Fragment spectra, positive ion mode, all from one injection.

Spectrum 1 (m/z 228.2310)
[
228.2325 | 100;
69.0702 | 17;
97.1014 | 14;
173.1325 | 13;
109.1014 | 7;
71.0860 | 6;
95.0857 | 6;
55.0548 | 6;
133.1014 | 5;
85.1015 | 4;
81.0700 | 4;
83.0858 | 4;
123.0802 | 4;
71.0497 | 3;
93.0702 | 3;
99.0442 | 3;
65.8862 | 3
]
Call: Ion formula C14H30NO+; adduct and structure open. Estimated probability 0.95. Retention 23 s.
Assigned peaks: 55.0548 C4H7+ | 69.0702 C5H9+ | 71.0497 C4H7O+ | 71.0860 C5H11+ | 81.0700 C6H9+ | 83.0858 C6H11+ | 85.1015 C6H13+ | 93.0702 C7H9+ | 95.0857 C7H11+ | 97.1014 C7H13+ | 109.1014 C8H13+ | 228.2325 precursor

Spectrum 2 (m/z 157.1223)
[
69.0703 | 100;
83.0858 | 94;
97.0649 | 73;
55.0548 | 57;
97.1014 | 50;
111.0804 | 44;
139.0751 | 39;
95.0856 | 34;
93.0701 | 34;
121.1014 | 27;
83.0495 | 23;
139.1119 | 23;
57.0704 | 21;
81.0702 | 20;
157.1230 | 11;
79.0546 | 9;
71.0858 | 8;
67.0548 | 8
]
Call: C9H17O2+; most likely C9H16O2 as [M+H]+. No structure assigned. Estimated probability 0.97. Retention 26 s.
Assigned peaks: 55.0548 C4H7+ | 57.0704 C4H9+ | 67.0548 C5H7+ (loss of C4H10O2) | 69.0703 C5H9+ (loss of C4H8O2) | 71.0858 C5H11+ (loss of C4H6O2) | 79.0546 C6H7+ (loss of C3H10O2) | 81.0702 C6H9+ (loss of C3H8O2) | 83.0495 C5H7O+ (loss of C4H10O) | 83.0858 C6H11+ (loss of C3H6O2) | 93.0701 C7H9+ (loss of C2H8O2) | 95.0856 C7H11+ (loss of C2H6O2) | 97.0649 C6H9O+ (loss of C3H8O) | 97.1014 C7H13+ (loss of C2H4O2) | 111.0804 C7H11O+ (loss of C2H6O) | 139.1119 C9H15O+ (loss of H2O) | 157.1230 precursor
Ranked candidates for C9H16O2 [M+H]+: Hept-trans-2-en-1-yl acetate, CCCCC=CCOC(C)=O, p=0.07 | hex-2-en-1-yl propanoate, CCCC=CCOC(=O)CC, p=0.06 | Delta-nonalactone, CCCCC1CCCC(=O)O1, p=0.04 | Allyl hexanoate, C=CCOC(=O)CCCCC, p=0.03 | other, p=0.80

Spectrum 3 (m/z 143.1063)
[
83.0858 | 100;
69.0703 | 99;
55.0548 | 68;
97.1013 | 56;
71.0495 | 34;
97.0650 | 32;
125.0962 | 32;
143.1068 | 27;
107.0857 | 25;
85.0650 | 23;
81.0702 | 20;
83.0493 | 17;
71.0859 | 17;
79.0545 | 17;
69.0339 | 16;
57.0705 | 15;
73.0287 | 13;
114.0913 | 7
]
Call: C8H15O2+; most likely C8H14O2 as [M+H]+. No structure assigned. Estimated probability 0.81. Retention 27 s.
Assigned peaks: 55.0548 C4H7+ (loss of C4H8O2) | 57.0705 C4H9+ (loss of C4H6O2) | 69.0339 C4H5O+ (loss of C4H10O) | 69.0703 C5H9+ (loss of C3H6O2) | 71.0495 C4H7O+ (loss of C4H8O) | 71.0859 C5H11+ (loss of C3H4O2) | 73.0287 C3H5O2+ (loss of C5H10) | 79.0545 C6H7+ (loss of C2H8O2) | 81.0702 C6H9+ (loss of C2H6O2) | 83.0493 C5H7O+ (loss of C3H8O) | 83.0858 C6H11+ (loss of C2H4O2) | 85.0650 C5H9O+ (loss of C3H6O) | 97.0650 C6H9O+ (loss of C2H6O) | 97.1013 C7H13+ (loss of CH2O2) | 107.0857 C8H11+ (loss of 2 H2O) | 143.1068 precursor
Ranked candidates for C8H14O2 [M+H]+: CCCC1CCCC(=O)O1, p=0.10 | other, p=0.90

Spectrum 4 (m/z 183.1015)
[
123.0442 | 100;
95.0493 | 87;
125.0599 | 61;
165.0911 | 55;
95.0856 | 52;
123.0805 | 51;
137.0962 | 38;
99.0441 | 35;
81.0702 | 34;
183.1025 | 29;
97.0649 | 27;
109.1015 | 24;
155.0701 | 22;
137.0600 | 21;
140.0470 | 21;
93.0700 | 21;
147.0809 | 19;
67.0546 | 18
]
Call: Ion formula C10H15O3+; adduct and structure open. Estimated probability 1.00. Retention 27 s.
Assigned peaks: 67.0546 C5H7+ | 81.0702 C6H9+ | 93.0700 C7H9+ (loss of C3H6O3) | 95.0493 C6H7O+ (loss of C4H8O2) | 95.0856 C7H11+ (loss of C3H4O3) | 97.0649 C6H9O+ (loss of C4H6O2) | 99.0441 C5H7O2+ (loss of C5H8O) | 109.1015 C8H13+ (loss of C2H2O3) | 123.0442 C7H7O2+ (loss of C3H8O) | 125.0599 C7H9O2+ (loss of C3H6O) | 137.0600 C8H9O2+ (loss of C2H6O) | 137.0962 C9H13O+ (loss of CH2O2) | 140.0470 C7H8O3+• | 147.0809 C10H11O+ (loss of 2 H2O) | 155.0701 C8H11O3+ (loss of C2H4) | 165.0911 C10H13O2+ (loss of H2O) | 183.1025 precursor

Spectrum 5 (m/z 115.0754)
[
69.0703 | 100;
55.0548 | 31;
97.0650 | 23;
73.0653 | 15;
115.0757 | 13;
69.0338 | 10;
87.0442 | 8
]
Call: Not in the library, but it fragments like Mevalolactone (CC1(O)CCOC(=O)C1) offset by -15.9949 = -O. Ion C6H11O2+, neutral C6H10O2. Most simply one oxygen fewer (a deoxy form), position undetermined. The scaffold is a hypothesis. Retention 31 s.
Assigned peaks: 55.0548 C4H7+ (loss of C2H4O2) | 69.0338 C4H5O+ (loss of C2H6O) | 69.0703 C5H9+ (loss of CH2O2) | 73.0653 C4H9O+ (loss of C2H2O) | 87.0442 C4H7O2+ (loss of C2H4) | 97.0650 C6H9O+ (loss of H2O) | 115.0757 precursor

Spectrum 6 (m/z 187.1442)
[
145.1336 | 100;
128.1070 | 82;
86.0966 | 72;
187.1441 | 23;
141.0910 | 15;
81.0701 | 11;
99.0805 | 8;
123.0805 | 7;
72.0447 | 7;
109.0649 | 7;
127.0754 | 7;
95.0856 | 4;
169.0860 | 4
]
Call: Ion formula C9H19N2O2+; adduct and structure open. Class: Carboxylic acids and derivatives. May be an in-source fragment. Estimated probability 1.00. Retention 35 s.
Assigned peaks: 72.0447 C3H6NO+ | 81.0701 C6H9+ | 86.0966 C5H12N+ | 95.0856 C7H11+ (loss of C2H8N2O2) | 99.0805 C6H11O+ (loss of C3H8N2O) | 109.0649 C7H9O+ (loss of C2H10N2O) | 127.0754 C7H11O2+ (loss of C2H8N2) | 128.1070 C7H14NO+ (loss of C2H5NO) | 141.0910 C8H13O2+ (loss of CH6N2) | 145.1336 C7H17N2O+ (loss of C2H2O) | 187.1441 precursor

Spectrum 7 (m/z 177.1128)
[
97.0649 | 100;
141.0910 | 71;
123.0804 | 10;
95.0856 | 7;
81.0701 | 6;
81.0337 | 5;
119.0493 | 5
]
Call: C8H17O4+; most likely C8H16O4 as [M+H]+. No structure assigned. Estimated probability 0.96. Retention 35 s.
Assigned peaks: 81.0337 C5H5O+ (loss of C3H12O3) | 81.0701 C6H9+ (loss of C2H8O4) | 95.0856 C7H11+ (loss of CH6O4) | 97.0649 C6H9O+ (loss of C2H8O3) | 141.0910 C8H13O2+ (loss of 2 H2O)
Ranked candidates for C8H16O4 [M+H]+: CC(O)C1(O)CCC(O)OC1C (in silico), p=0.18 | 2,3-Dihydropyrenophorolic acid, CC(O)CCC(O)CCC(=O)O, p=0.04 | other, p=0.78

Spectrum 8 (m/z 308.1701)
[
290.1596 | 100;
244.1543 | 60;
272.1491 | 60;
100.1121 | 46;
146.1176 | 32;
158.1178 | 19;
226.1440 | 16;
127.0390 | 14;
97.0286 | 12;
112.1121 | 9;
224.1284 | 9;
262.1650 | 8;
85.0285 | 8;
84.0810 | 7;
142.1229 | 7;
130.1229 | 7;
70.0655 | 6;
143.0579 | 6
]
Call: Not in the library, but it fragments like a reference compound (CC(C)CC(NC(C=O)C(O)C(O)C(O)CO)C(=O)O) offset by +14.0157 = +CH2. Ion C13H26NO7+, neutral C13H25NO7. The scaffold is a hypothesis. Retention 37 s.
Assigned peaks: 85.0285 C4H5O2+ | 97.0286 C5H5O2+ | 100.1121 C6H14N+ | 112.1121 C7H14N+ | 127.0390 C6H7O3+ | 142.1229 C8H16NO+ | 146.1176 C7H16NO2+ | 158.1178 C8H16NO2+ | 224.1284 C12H18NO3+ (loss of CH8O4) | 226.1440 C12H20NO3+ (loss of CH6O4) | 244.1543 C12H22NO4+ (loss of CH2O2 + H2O) | 262.1650 C12H24NO5+ (loss of CH2O2) | 272.1491 C13H22NO5+ (loss of 2 H2O) | 290.1596 C13H24NO6+ (loss of H2O)

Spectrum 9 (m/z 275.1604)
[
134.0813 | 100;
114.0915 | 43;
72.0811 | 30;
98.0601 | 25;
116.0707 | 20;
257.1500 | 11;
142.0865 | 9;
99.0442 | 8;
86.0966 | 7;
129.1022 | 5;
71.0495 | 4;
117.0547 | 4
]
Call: C12H23N2O5+; most likely C12H22N2O5 as [M+H]+. No structure assigned. Estimated probability 0.99. Retention 43 s.
Assigned peaks: 71.0495 C4H7O+ | 72.0811 C4H10N+ | 86.0966 C5H12N+ | 98.0601 C5H8NO+ | 99.0442 C5H7O2+ | 114.0915 C6H12NO+ | 116.0707 C5H10NO2+ | 117.0547 C5H9O3+ | 129.1022 C6H13N2O+ | 134.0813 C5H12NO3+ | 142.0865 C7H12NO2+ | 257.1500 C12H21N2O4+ (loss of H2O)
Ranked candidates for C12H22N2O5 [M+H]+: CC(=O)NC(C(=O)NCC(C)(O)CC(=O)O)C(C)C, p=0.49 | other, p=0.51

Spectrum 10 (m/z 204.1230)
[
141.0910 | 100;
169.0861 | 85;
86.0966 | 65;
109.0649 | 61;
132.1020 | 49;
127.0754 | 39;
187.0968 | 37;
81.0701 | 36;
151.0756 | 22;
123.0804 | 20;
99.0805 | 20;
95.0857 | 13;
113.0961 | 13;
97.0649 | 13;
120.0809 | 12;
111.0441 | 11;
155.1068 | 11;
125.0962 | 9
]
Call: Ion formula C9H18NO4+; adduct and structure open. Estimated probability 1.00. Retention 45 s.
Assigned peaks: 81.0701 C6H9+ | 95.0857 C7H11+ | 97.0649 C6H9O+ | 99.0805 C6H11O+ | 109.0649 C7H9O+ (loss of C2H9NO3) | 111.0441 C6H7O2+ (loss of C3H11NO2) | 113.0961 C7H13O+ (loss of C2H5NO3) | 127.0754 C7H11O2+ (loss of C2H7NO2) | 141.0910 C8H13O2+ (loss of CH5NO2) | 151.0756 C9H11O2+ (loss of 2 H2O + NH3) | 169.0861 C9H13O3+ (loss of H2O + NH3) | 187.0968 C9H15O4+ (loss of NH3)

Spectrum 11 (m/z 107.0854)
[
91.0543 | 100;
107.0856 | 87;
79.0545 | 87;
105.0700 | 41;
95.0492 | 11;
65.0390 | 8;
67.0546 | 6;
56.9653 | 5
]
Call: Ion formula C8H11+; adduct and structure open. Estimated probability 1.00. Retention 46 s.
Assigned peaks: 65.0390 C5H5+ (loss of C3H6) | 67.0546 C5H7+ (loss of C3H4) | 79.0545 C6H7+ (loss of C2H4) | 91.0543 C7H7+ (loss of CH4) | 107.0856 precursor

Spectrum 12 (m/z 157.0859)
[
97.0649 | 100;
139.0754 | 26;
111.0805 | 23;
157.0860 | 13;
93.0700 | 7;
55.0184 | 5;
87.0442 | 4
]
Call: Ion formula C8H13O3+; adduct and structure open. Estimated probability 1.00. Retention 48 s.
Assigned peaks: 55.0184 C3H3O+ | 87.0442 C4H7O2+ (loss of C4H6O) | 93.0700 C7H9+ (loss of CH2O2 + H2O) | 97.0649 C6H9O+ (loss of C2H4O2) | 111.0805 C7H11O+ (loss of CH2O2) | 139.0754 C8H11O2+ (loss of H2O) | 157.0860 precursor

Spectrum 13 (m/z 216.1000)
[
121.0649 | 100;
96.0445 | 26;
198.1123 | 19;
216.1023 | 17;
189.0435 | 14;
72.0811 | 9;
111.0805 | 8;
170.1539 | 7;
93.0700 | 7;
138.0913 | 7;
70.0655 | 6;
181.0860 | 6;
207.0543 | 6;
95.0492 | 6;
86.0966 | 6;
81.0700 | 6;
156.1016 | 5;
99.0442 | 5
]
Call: Ion formula C11H15NNaO2+; adduct and structure open. This ion alone may not settle the call. Estimated probability 0.94. Retention 51 s.
Assigned peaks: 70.0655 C4H8N+ | 72.0811 C4H10N+ | 81.0700 C6H9+ | 86.0966 C5H12N+ | 93.0700 C7H9+ | 95.0492 C6H7O+ | 96.0445 C5H6NO+ | 99.0442 C5H7O2+ | 111.0805 C7H11O+ | 121.0649 C8H9O+ (loss of C3H6NNaO) | 138.0913 C8H12NO+ (loss of C3H3NaO) | 156.1016 C8H14NO2+ (loss of C3HNa)

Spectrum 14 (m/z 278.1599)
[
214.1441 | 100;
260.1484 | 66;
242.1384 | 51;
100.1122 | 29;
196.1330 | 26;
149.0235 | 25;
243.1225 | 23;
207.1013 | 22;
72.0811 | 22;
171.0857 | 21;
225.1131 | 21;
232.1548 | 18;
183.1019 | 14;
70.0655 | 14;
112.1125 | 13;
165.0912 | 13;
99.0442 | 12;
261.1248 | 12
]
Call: C12H24NO6+; most likely C12H23NO6 as [M+H]+. No structure assigned. Estimated probability 0.94. Retention 58 s.
Assigned peaks: 70.0655 C4H8N+ | 72.0811 C4H10N+ | 99.0442 C5H7O2+ | 100.1122 C6H14N+ | 112.1125 C7H14N+ | 149.0235 C8H5O3+ | 165.0912 C10H13O2+ | 183.1019 C10H15O3+ (loss of C2H9NO3) | 196.1330 C11H18NO2+ (loss of CH6O4) | 207.1013 C12H15O3+ (loss of H9NO3) | 214.1441 C11H20NO3+ (loss of CH2O2 + H2O) | 225.1131 C12H17O4+ (loss of 2 H2O + NH3) | 232.1548 C11H22NO4+ (loss of CH2O2) | 242.1384 C12H20NO4+ (loss of 2 H2O) | 243.1225 C12H19O5+ (loss of H2O + NH3) | 260.1484 C12H22NO5+ (loss of H2O)

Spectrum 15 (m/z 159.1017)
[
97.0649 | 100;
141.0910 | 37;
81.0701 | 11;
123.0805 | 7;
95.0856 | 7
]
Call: C8H15O3+; most likely C8H14O3 as [M+H]+. No structure assigned. Estimated probability 0.95. Retention 58 s.
Assigned peaks: 81.0701 C6H9+ (loss of C2H6O3) | 95.0856 C7H11+ (loss of CH2O2 + H2O) | 97.0649 C6H9O+ (loss of C2H6O2) | 141.0910 C8H13O2+ (loss of H2O)

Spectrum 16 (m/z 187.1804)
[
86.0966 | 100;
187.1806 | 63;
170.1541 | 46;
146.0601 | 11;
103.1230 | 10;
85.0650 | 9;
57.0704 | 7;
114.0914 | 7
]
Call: C10H23N2O+; most likely C10H22N2O as [M+H]+. No structure assigned. Estimated probability 0.97. Retention 63 s.
Assigned peaks: 57.0704 C4H9+ | 85.0650 C5H9O+ | 86.0966 C5H12N+ | 103.1230 C5H15N2+ (loss of C5H8O) | 114.0914 C6H12NO+ (loss of C4H11N) | 170.1541 C10H20NO+ (loss of NH3) | 187.1806 precursor

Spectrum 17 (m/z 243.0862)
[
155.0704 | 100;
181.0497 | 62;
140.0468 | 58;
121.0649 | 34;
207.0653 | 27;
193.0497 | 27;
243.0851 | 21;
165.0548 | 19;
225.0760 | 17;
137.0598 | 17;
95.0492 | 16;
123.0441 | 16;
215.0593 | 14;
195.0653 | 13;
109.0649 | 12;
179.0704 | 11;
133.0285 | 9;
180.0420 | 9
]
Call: C11H15O6+; most likely C11H14O6 as [M+H]+. No structure assigned. Estimated probability 0.96. Retention 63 s.
Assigned peaks: 95.0492 C6H7O+ | 109.0649 C7H9O+ | 121.0649 C8H9O+ | 123.0441 C7H7O2+ | 133.0285 C8H5O2+ | 137.0598 C8H9O2+ | 140.0468 C7H8O3+• | 155.0704 C8H11O3+ (loss of C3H4O3) | 165.0548 C9H9O3+ (loss of C2H6O3) | 179.0704 C10H11O3+ (loss of CH2O2 + H2O) | 181.0497 C9H9O4+ (loss of C2H6O2) | 193.0497 C10H9O4+ (loss of CH6O2) | 195.0653 C10H11O4+ (loss of CH4O2) | 207.0653 C11H11O4+ (loss of 2 H2O) | 225.0760 C11H13O5+ (loss of H2O) | 243.0851 precursor
Ranked candidates for C11H14O6 [M+H]+: 2,3-dihydroxy-1-(4-hydroxy-3,5-dimethoxyphenyl)propan-1-one, COc1cc(C(=O)C(O)CO)cc(OC)c1O, p=0.48 | methyl 2-hydroxy-2-(4-hydroxy-3,5-dimethoxyphenyl)acetate, COC(=O)C(O)c1cc(OC)c(O)c(OC)c1, p=0.04 | other, p=0.48

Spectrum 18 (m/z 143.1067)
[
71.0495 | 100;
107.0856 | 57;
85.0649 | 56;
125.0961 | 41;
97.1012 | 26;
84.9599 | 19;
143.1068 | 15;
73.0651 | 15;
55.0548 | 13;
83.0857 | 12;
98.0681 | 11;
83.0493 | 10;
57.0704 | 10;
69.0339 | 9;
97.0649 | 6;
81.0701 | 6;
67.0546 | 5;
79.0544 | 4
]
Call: C8H15O2+; most likely C8H14O2 as [M+H]+. No structure assigned. Estimated probability 0.89. Retention 64 s.
Assigned peaks: 55.0548 C4H7+ (loss of C4H8O2) | 57.0704 C4H9+ (loss of C4H6O2) | 67.0546 C5H7+ (loss of C3H8O2) | 69.0339 C4H5O+ (loss of C4H10O) | 71.0495 C4H7O+ (loss of C4H8O) | 73.0651 C4H9O+ (loss of C4H6O) | 79.0544 C6H7+ (loss of C2H8O2) | 81.0701 C6H9+ (loss of C2H6O2) | 83.0493 C5H7O+ (loss of C3H8O) | 83.0857 C6H11+ (loss of C2H4O2) | 85.0649 C5H9O+ (loss of C3H6O) | 97.0649 C6H9O+ (loss of C2H6O) | 97.1012 C7H13+ (loss of CH2O2) | 107.0856 C8H11+ (loss of 2 H2O) | 143.1068 precursor

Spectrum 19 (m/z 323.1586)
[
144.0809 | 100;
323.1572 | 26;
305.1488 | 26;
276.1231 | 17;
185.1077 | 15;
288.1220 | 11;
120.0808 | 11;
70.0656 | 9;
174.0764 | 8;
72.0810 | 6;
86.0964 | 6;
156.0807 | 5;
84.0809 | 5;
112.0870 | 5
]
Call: C16H23N2O5+; most likely C16H22N2O5 as [M+H]+. No structure assigned. Estimated probability 0.98. Retention 64 s.
Assigned peaks: 70.0656 C4H8N+ | 72.0810 C4H10N+ | 84.0809 C5H10N+ | 86.0964 C5H12N+ | 120.0808 C8H10N+ | 144.0809 C10H10N+ | 156.0807 C11H10N+ | 174.0764 C7H12NO4+ | 185.1077 C12H13N2+ | 276.1231 C15H18NO4+ (loss of CH5NO) | 288.1220 C16H18NO4+ (loss of H2O + NH3) | 305.1488 C16H21N2O4+ (loss of H2O) | 323.1572 precursor

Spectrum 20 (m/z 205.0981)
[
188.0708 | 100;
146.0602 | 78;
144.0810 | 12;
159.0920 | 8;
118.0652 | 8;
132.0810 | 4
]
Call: Tryptophan, C11H12N2O2, [M+H]+, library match (level 2). SMILES c1(CC(N)C(=O)O)c[nH]c2ccccc12 Could also be O=C(O)CNCc1c[nH]c2ccccc12. Retention 67 s.
Assigned peaks: 118.0652 C8H8N+ (loss of C3H5NO2) | 132.0810 C9H10N+ (loss of C2H3NO2) | 144.0810 C10H10N+ (loss of CH3NO2) | 146.0602 C9H8NO+ (loss of C2H5NO) | 159.0920 C10H11N2+ (loss of CH2O2) | 188.0708 C11H10NO2+ (loss of NH3)

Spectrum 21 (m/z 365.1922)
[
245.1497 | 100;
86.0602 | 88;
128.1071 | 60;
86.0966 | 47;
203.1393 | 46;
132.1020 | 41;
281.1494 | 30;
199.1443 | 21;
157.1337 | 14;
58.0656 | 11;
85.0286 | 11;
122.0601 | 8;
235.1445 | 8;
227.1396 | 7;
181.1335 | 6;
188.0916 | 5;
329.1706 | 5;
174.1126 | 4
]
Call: C15H29N2O8+; most likely C15H28N2O8 as [M+H]+. No structure assigned. Class: Carboxylic acids and derivatives. Estimated probability 0.96. Retention 69 s.
Assigned peaks: 58.0656 C3H8N+ | 85.0286 C4H5O2+ | 86.0602 C4H8NO+ | 86.0966 C5H12N+ | 122.0601 C7H8NO+ | 128.1071 C7H14NO+ | 132.1020 C6H14NO2+ | 157.1337 C8H17N2O+ | 174.1126 C8H16NO3+ | 181.1335 C10H17N2O+ | 188.0916 C8H14NO4+ | 199.1443 C10H19N2O2+ | 203.1393 C9H19N2O3+ | 227.1396 C11H19N2O3+ | 235.1445 C13H19N2O2+ | 245.1497 C11H21N2O4+ | 281.1494 C14H21N2O4+ (loss of CH8O4) | 329.1706 C15H25N2O6+ (loss of 2 H2O)

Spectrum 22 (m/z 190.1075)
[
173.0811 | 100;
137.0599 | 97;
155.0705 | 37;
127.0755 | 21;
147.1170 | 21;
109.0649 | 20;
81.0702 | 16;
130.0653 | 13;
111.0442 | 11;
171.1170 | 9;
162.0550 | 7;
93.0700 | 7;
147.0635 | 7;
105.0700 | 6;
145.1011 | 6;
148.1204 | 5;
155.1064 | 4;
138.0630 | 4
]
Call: Ion formula C8H16NO4+; adduct and structure open. Estimated probability 1.00. Retention 71 s.
Assigned peaks: 81.0702 C6H9+ | 93.0700 C7H9+ (loss of CH7NO4) | 109.0649 C7H9O+ (loss of CH7NO3) | 111.0442 C6H7O2+ (loss of C2H9NO2) | 127.0755 C7H11O2+ (loss of CH5NO2) | 137.0599 C8H9O2+ (loss of 2 H2O + NH3) | 155.0705 C8H11O3+ (loss of H2O + NH3) | 173.0811 C8H13O4+ (loss of NH3)

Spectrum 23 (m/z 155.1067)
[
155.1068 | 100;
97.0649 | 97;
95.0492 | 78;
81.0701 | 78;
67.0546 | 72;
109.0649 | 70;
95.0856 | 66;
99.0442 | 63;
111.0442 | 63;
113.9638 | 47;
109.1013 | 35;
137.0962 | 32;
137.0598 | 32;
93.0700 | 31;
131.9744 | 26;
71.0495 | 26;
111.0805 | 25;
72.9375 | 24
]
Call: Ion formula C9H15O2+; adduct and structure open. Estimated probability 1.00. Retention 72 s.
Assigned peaks: 67.0546 C5H7+ (loss of C4H8O2) | 71.0495 C4H7O+ (loss of C5H8O) | 81.0701 C6H9+ (loss of C3H6O2) | 93.0700 C7H9+ (loss of C2H6O2) | 95.0492 C6H7O+ (loss of C3H8O) | 95.0856 C7H11+ (loss of C2H4O2) | 97.0649 C6H9O+ (loss of C3H6O) | 99.0442 C5H7O2+ (loss of C4H8) | 109.0649 C7H9O+ (loss of C2H6O) | 109.1013 C8H13+ (loss of CH2O2) | 111.0442 C6H7O2+ (loss of C3H8) | 111.0805 C7H11O+ (loss of C2H4O) | 137.0962 C9H13O+ (loss of H2O) | 155.1068 precursor

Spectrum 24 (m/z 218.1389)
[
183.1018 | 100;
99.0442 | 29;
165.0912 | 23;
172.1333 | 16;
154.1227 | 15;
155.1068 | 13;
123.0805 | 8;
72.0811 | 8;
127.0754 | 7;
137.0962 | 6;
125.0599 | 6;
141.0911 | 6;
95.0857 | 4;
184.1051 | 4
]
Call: Ion formula C10H20NO4+; adduct and structure open. Estimated probability 1.00. Retention 73 s.
Assigned peaks: 95.0857 C7H11+ | 99.0442 C5H7O2+ | 125.0599 C7H9O2+ (loss of C3H11NO2) | 127.0754 C7H11O2+ (loss of C3H9NO2) | 137.0962 C9H13O+ (loss of CH7NO3) | 141.0911 C8H13O2+ (loss of C2H7NO2) | 154.1227 C9H16NO+ (loss of CH2O2 + H2O) | 155.1068 C9H15O2+ (loss of CH5NO2) | 165.0912 C10H13O2+ (loss of 2 H2O + NH3) | 172.1333 C9H18NO2+ (loss of CH2O2) | 183.1018 C10H15O3+ (loss of H2O + NH3)

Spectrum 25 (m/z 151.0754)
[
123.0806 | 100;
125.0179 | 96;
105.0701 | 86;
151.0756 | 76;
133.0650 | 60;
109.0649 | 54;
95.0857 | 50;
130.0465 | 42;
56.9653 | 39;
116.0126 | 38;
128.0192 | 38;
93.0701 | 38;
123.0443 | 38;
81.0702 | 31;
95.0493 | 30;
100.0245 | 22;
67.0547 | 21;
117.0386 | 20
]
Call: Ion formula C9H11O2+; adduct and structure open. Estimated probability 1.00. Retention 75 s.
Assigned peaks: 67.0547 C5H7+ (loss of C4H4O2) | 81.0702 C6H9+ (loss of C3H2O2) | 93.0701 C7H9+ (loss of C2H2O2) | 95.0493 C6H7O+ (loss of C3H4O) | 95.0857 C7H11+ (loss of C2O2) | 105.0701 C8H9+ (loss of CH2O2) | 109.0649 C7H9O+ (loss of C2H2O) | 123.0443 C7H7O2+ (loss of C2H4) | 133.0650 C9H9O+ (loss of H2O) | 151.0756 precursor

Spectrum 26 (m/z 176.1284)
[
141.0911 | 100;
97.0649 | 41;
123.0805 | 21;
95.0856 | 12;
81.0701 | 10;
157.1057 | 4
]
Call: C8H18NO3+; most likely C8H14O3 as [M+NH4]+. No structure assigned. Estimated probability 0.92. Retention 76 s.
Assigned peaks: 81.0701 C6H9+ (loss of C2H9NO3) | 95.0856 C7H11+ (loss of CH7NO3) | 97.0649 C6H9O+ (loss of C2H9NO2) | 141.0911 C8H13O2+ (loss of H2O + NH3)

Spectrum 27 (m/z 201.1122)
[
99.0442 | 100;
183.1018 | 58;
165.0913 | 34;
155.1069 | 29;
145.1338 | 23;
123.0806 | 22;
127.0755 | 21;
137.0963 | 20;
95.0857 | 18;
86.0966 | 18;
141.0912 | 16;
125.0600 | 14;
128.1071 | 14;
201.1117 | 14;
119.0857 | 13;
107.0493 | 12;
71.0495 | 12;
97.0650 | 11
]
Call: Precursor ion composition C10H17O4+; no structure assigned. Retention 77 s.
Assigned peaks: 71.0495 C4H7O+ | 95.0857 C7H11+ | 97.0650 C6H9O+ | 99.0442 C5H7O2+ | 107.0493 C7H7O+ (loss of C3H10O3) | 119.0857 C9H11+ (loss of CH6O4) | 125.0600 C7H9O2+ (loss of C3H8O2) | 127.0755 C7H11O2+ (loss of C3H6O2) | 137.0963 C9H13O+ (loss of CH2O2 + H2O) | 141.0912 C8H13O2+ (loss of C2H4O2) | 155.1069 C9H15O2+ (loss of CH2O2) | 165.0913 C10H13O2+ (loss of 2 H2O) | 183.1018 C10H15O3+ (loss of H2O) | 201.1117 precursor

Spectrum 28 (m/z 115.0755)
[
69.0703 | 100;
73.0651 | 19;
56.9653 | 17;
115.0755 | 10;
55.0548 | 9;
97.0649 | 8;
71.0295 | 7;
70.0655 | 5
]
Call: C6H11O2+; most likely C6H10O2 as [M+H]+. No structure assigned. Class: Lactones. Estimated probability 0.96. Retention 81 s.
Assigned peaks: 55.0548 C4H7+ (loss of C2H4O2) | 69.0703 C5H9+ (loss of CH2O2) | 73.0651 C4H9O+ (loss of C2H2O) | 97.0649 C6H9O+ (loss of H2O) | 115.0755 precursor
Ranked candidates for C6H10O2 [M+H]+: Caprolactone, O=C1CCCCCO1, p=0.26 | 5-Hexanolide, CC1CCCC(=O)O1, p=0.05 | Gamma-Caprolactone, CCC1CCC(=O)O1, p=0.04 | other, p=0.65

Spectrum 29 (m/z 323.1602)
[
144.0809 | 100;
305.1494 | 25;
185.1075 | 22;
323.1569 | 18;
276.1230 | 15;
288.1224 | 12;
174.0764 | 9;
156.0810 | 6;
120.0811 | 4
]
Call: C16H23N2O5+; most likely C16H22N2O5 as [M+H]+. No structure assigned. Estimated probability 0.97. Retention 85 s.
Assigned peaks: 120.0811 C8H10N+ | 144.0809 C10H10N+ | 156.0810 C11H10N+ | 174.0764 C7H12NO4+ | 185.1075 C12H13N2+ | 276.1230 C15H18NO4+ (loss of CH5NO) | 288.1224 C16H18NO4+ (loss of H2O + NH3) | 305.1494 C16H21N2O4+ (loss of H2O) | 323.1569 precursor
Ranked candidates for C16H22N2O5 [M+H]+: OCC1OC(O)C(NCCc2c[nH]c3ccccc23)C(O)C1O (in silico), p=0.07 | NCCc1cn(C2OC(CO)C(O)C(O)C2O)c2ccccc12, p=0.06 | OCC1OC(NCCc2c[nH]c3ccccc23)C(O)C(O)C1O (in silico), p=0.03 | other, p=0.84

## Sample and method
Source: Homo sapiens
Instrument: Q Exactive
Run details: extract: ethanol-water (9:1); material: feces; clinical group: healthy; method: C18 positive ESI, Q Exactive
Study: Amerindians UrbanizationGradient
Accession: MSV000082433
